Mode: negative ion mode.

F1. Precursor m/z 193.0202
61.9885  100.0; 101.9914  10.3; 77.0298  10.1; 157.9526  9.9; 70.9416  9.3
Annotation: Unknown. Retention 10.4 min. Collision energy 77.

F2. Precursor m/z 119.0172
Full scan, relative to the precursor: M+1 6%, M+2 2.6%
119.0172  100.0 precursor; 76.9702  63.9 CHO2S- (loss of C3H6); 60.9752  11.8 CHOS- (loss of C3H6O); 59.9675  10.3; 101.0071  7.8 C4H5OS- (loss of H2O); 115.0243  6.7; 48.9725  6.6
Annotation: Tentative composition C4H7O2S-. Likely class: Sulfonyls. Confidence 0.51. Retention 10.4 min. Collision energy 77.

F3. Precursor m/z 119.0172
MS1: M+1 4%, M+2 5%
119.0171  100.0 precursor; 76.9701  64.6 CHO2S- (loss of C3H6); 60.9753  22.8 CHOS- (loss of C3H6O); 101.0070  8.9 C4H5OS- (loss of H2O); 59.9679  8.3; 83.9350  7.0; 89.0240  6.4
Annotation: Tentative composition C4H7O2S-. Likely class: Sulfonyls. Confidence 0.51. Retention 10.5 min. Collision energy 77.

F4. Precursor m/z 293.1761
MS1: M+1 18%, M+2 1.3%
221.1551  100.0 C14H21O2- (loss of C3H4O2); 236.1064  61.5 C13H16O4-•; 220.1472  47.2 C14H20O2-•; 251.7382  11.3; 70.9187  9.0; 89.1110  8.3
Annotation: Formula only (level 4): ion C17H25O4-; adduct uncertain. Retention 10.5 min. Collision energy 77.

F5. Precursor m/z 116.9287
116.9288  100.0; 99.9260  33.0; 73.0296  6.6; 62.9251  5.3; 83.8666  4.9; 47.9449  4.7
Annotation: Unknown. Retention 10.5 min. Collision energy 77.

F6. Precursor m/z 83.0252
83.0253  100.0 precursor; 41.0146  46.0; 40.0067  6.8; 41.9990  6.6 CNO- (loss of C2H3N); 76.9189  5.5
Annotation: Likely formula C3H4N2O ([M-H]-, ion C3H3N2O-). Confidence 0.98. Retention 10.5 min. Collision energy 77.
Possible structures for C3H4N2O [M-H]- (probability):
  N-cyanoacetamide, CC(=O)NC#N: 0.32
  other: 0.68

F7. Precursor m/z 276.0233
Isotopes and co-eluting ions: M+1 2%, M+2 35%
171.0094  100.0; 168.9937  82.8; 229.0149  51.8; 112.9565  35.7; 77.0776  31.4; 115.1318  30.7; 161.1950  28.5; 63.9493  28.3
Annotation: No annotation. Retention 10.6 min. Collision energy 77.

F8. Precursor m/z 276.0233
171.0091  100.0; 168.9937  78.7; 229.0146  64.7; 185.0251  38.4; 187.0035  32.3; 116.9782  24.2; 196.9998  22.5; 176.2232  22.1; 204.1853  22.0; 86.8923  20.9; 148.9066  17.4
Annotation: No confident match or formula. Retention 10.6 min. Collision energy 77.

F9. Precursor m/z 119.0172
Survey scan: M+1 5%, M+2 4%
119.0170  100.0 precursor; 76.9702  65.0 CHO2S- (loss of C3H6); 60.9756  12.9 CHOS- (loss of C3H6O); 101.0073  8.3 C4H5OS- (loss of H2O); 59.9675  8.3; 80.0217  5.7; 89.0376  5.5; 90.0400  5.4
Annotation: Tentative composition C4H7O2S-. Likely class: Sulfonyls. Confidence 0.51. Retention 10.6 min. Collision energy 77.

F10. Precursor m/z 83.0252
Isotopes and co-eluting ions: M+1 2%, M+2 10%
83.0253  100.0 precursor; 41.0146  37.4; 40.0067  6.8; 68.0018  5.4 C2N2O-•
Annotation: Likely formula C3H4N2O ([M-H]-, ion C3H3N2O-). Confidence 0.99. Retention 10.7 min. Collision energy 77.
Possible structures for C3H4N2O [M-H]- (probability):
  N-cyanoacetamide, CC(=O)NC#N: 0.43
  other: 0.57

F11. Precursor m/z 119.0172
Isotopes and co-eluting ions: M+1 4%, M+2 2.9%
119.0170  100.0 precursor; 76.9702  82.3 CHO2S- (loss of C3H6); 59.9675  12.6; 60.9754  12.1 CHOS- (loss of C3H6O); 101.0067  8.4 C4H5OS- (loss of H2O); 53.0734  5.5
Annotation: Tentative composition C4H7O2S-. Likely class: Sulfonyls. Confidence 0.51. Retention 10.7 min. Collision energy 77.

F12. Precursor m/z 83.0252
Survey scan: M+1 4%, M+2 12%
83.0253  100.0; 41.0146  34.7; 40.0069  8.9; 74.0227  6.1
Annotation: Ion formula C3H3N2O-; adduct and structure open. Confidence 1.00. Retention 10.7 min. Collision energy 77.
Possible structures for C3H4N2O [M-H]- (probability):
  1,3-Dihydroimidazol-2-one, O=c1[nH]cc[nH]1: 0.28
  Cyanoacetamide, N#CCC(N)=O: 0.05
  4H-1,3-oxazol-5-imine, N=C1CN=CO1: 0.04
  other: 0.63

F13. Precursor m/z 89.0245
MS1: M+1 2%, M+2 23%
89.0246  100.0 precursor; 43.0191  46.2 C2H3O- (loss of CH2O2); 46.9622  9.2; 40.0051  8.0; 61.9352  7.6
Annotation: Ion formula C3H5O3-; adduct and structure open. Confidence 1.00. Retention 10.7 min. Collision energy 77.

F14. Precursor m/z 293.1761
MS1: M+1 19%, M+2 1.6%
221.1548  100.0 C14H21O2- (loss of C3H4O2); 236.1056  58.7 C13H16O4-•; 220.1467  48.1 C14H20O2-•; 192.1162  11.8 C12H16O2-•
Annotation: Likely formula C17H26O4 ([M-H]-, ion C17H25O4-). Confidence 0.97. Retention 10.8 min. Collision energy 77.
Possible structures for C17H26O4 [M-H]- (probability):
  CC(C)(C)C1=CC(O)(CCC(=O)O)C=C(C(C)(C)C)C1=O: 0.36
  CCOC(=O)C1=CC(O)(C(C)(C)C)C(=O)C(C(C)(C)C)=C1: 0.04
  (3,5-ditert-butyl-4-hydroxyphenyl) 3-hydroxypropanoate, CC(C)(C)c1cc(OC(=O)CCO)cc(C(C)(C)C)c1O: 0.04
  other: 0.56

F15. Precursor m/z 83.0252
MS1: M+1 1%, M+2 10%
83.0252  100.0 precursor; 41.0147  40.6; 41.9985  7.2 CNO- (loss of C2H3N)
Annotation: Likely formula C3H4N2O ([M-H]-, ion C3H3N2O-). Confidence 0.98. Retention 10.8 min. Collision energy 77.
Possible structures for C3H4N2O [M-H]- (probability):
  N-cyanoacetamide, CC(=O)NC#N: 0.35
  other: 0.65

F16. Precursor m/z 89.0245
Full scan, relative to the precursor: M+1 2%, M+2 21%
89.0247  100.0 precursor; 43.0191  39.6 C2H3O- (loss of CH2O2); 84.0165  9.6; 46.9984  9.4
Annotation: Ion formula C3H5O3-; adduct and structure open. Confidence 1.00. Retention 10.8 min. Collision energy 77.

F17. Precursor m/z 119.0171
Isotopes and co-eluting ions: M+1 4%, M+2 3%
119.0170  100.0 precursor; 76.9703  74.7 CHO2S- (loss of C3H6); 60.9753  21.1 CHOS- (loss of C3H6O); 59.9675  15.3; 101.0069  7.0 C4H5OS- (loss of H2O); 54.0158  5.7
Annotation: Tentative composition C4H7O2S-. Likely class: Sulfonyls. Confidence 0.51. Retention 10.9 min. Collision energy 77.

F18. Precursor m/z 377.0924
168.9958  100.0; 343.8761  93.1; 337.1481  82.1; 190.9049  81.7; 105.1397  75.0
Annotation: Unknown. Retention 10.9 min. Collision energy 77.

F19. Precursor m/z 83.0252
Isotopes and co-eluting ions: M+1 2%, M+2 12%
83.0253  100.0 precursor; 41.0145  34.1; 40.0067  10.5; 68.0014  7.5 C2N2O-•
Annotation: Likely formula C3H4N2O ([M-H]-, ion C3H3N2O-). Confidence 0.99. Retention 10.9 min. Collision energy 77.
Possible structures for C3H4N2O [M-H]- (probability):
  N-cyanoacetamide, CC(=O)NC#N: 0.43
  other: 0.57

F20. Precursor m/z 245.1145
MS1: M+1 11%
129.1039  100.0 C6H13N2O-; 160.0828  98.3; 61.9884  52.0; 201.1249  23.7 C9H17N2O3- (loss of CO2); 160.0974  23.6 C7H14NO3- (loss of C3H3NO2)
Annotation: Ion formula C10H17N2O5-; adduct and structure open. Likely class: Carboxylic acids and derivatives. Confidence 0.93. Retention 10.9 min. Collision energy 77.

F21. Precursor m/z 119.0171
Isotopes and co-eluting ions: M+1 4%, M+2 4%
119.0171  100.0 precursor; 76.9702  59.2 CHO2S- (loss of C3H6); 60.9755  8.5 CHOS- (loss of C3H6O); 101.0064  7.8 C4H5OS- (loss of H2O); 59.9673  7.6; 58.0275  5.9
Annotation: Tentative composition C4H7O2S-. Likely class: Sulfonyls. Confidence 0.51. Retention 11.0 min. Collision energy 77.

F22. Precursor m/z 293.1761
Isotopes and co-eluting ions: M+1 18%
221.1549  100.0 C14H21O2- (loss of C3H4O2); 236.1056  64.8 C13H16O4-•; 220.1468  45.8 C14H20O2-•; 226.1817  10.1; 96.0706  9.5; 287.1325  9.3
Annotation: Precursor ion composition C17H25O4-; no structure assigned. Retention 11.0 min. Collision energy 77.

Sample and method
Sample origin: Escherichia coli
Instrument: Thermo Orbitrap Exploris 240
Preparation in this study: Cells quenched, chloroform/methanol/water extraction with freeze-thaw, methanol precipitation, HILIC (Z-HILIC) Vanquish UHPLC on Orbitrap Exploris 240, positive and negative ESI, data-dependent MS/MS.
Strain: clinical isolate
Time: 0 h
Dose: 4x MIC
Material: bacterial cell pellet
Dataset: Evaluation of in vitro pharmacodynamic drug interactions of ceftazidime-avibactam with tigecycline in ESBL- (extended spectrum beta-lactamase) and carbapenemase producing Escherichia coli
